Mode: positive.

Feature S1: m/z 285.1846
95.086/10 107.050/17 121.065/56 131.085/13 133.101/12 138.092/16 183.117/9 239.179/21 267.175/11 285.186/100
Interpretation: Composition C19H25O2+; not identified further. Retention 3.3 min.
Assigned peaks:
- 95.086 = C7H11+ loss of C12H14O2
- 107.050 = C7H7O+ loss of C12H18O
- 121.065 = C8H9O+ loss of C11H16O
- 131.085 = C10H11+ loss of C9H14O2
- 133.101 = C10H13+ loss of C9H12O2
- 183.117 = C14H15+ loss of C5H10O2
- 239.179 = C18H23+ loss of CH2O2
- 267.175 = C19H23O+ loss of H2O
- 285.186 = precursor

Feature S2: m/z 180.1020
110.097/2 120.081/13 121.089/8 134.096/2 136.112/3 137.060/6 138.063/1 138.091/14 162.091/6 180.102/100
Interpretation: Composition C10H14NO2+; not identified further. Retention 3.3 min.
Assigned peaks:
- 110.097 = C7H12N+ loss of C3H2O2
- 120.081 = C8H10N+ loss of C2H4O2
- 121.089 = C8H11N+•
- 134.096 = C9H12N+ loss of CH2O2
- 136.112 = C9H14N+ loss of CO2
- 137.060 = C8H9O2+ loss of C2H5N
- 138.091 = C8H12NO+ loss of C2H2O
- 162.091 = C10H12NO+ loss of H2O
- 180.102 = precursor

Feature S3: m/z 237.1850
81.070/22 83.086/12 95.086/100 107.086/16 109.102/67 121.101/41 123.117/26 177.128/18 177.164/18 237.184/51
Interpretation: C15H25O2+; most likely C15H24O2 as [M+H]+. No structure assigned. Retention 3.2 min.
Assigned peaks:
- 81.070 = C6H9+ loss of C9H16O2
- 83.086 = C6H11+ loss of C9H14O2
- 95.086 = C7H11+ loss of C8H14O2
- 107.086 = C8H11+ loss of C7H14O2
- 109.102 = C8H13+ loss of C7H12O2
- 121.101 = C9H13+ loss of C6H12O2
- 123.117 = C9H15+ loss of C6H10O2
- 177.128 = C12H17O+ loss of C3H8O
- 177.164 = C13H21+ loss of C2H4O2
- 237.184 = precursor

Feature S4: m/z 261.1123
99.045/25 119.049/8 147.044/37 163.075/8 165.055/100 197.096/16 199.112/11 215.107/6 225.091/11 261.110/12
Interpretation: Composition C15H17O4+; not identified further. Retention 3.4 min.
Assigned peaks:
- 99.045 = C5H7O2+ loss of C10H10O2
- 119.049 = C8H7O+ loss of C7H10O3
- 147.044 = C9H7O2+ loss of C6H10O2
- 163.075 = C10H11O2+ loss of C5H6O2
- 165.055 = C9H9O3+ loss of C6H8O
- 197.096 = C14H13O+ loss of CH2O2 + H2O
- 199.112 = C14H15O+ loss of CH2O3
- 215.107 = C14H15O2+ loss of CH2O2
- 225.091 = C15H13O2+ loss of 2 H2O
- 261.110 = precursor

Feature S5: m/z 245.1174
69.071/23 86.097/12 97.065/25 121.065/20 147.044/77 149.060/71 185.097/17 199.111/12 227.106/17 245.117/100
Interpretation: Level 4: C15H17O3+. Retention 3.3 min.
Assigned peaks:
- 69.071 = C5H9+ loss of C10H8O3
- 97.065 = C6H9O+ loss of C9H8O2
- 121.065 = C8H9O+ loss of C7H8O2
- 147.044 = C9H7O2+ loss of C6H10O
- 149.060 = C9H9O2+ loss of C6H8O
- 185.097 = C13H13O+ loss of C2H4O2
- 199.111 = C14H15O+ loss of CH2O2
- 227.106 = C15H15O2+ loss of H2O
- 245.117 = precursor

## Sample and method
Organism: Rattus norvegicus
MS platform: Q Exactive
Preparation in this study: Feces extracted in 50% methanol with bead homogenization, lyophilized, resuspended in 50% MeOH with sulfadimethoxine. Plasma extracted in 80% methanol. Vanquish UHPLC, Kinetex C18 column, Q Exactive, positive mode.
Time: time point 2
Treatment: prebiotic diet (GOS and polydextrose)
Method: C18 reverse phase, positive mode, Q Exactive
Latitude and longitude as deposited: 42.06 N, 87.67 W
Material: feces
Strain: Sprague Dawley
Extract: methanol-water methanol-water (1:1)
Title: ONR Primary - Stool and Plasma
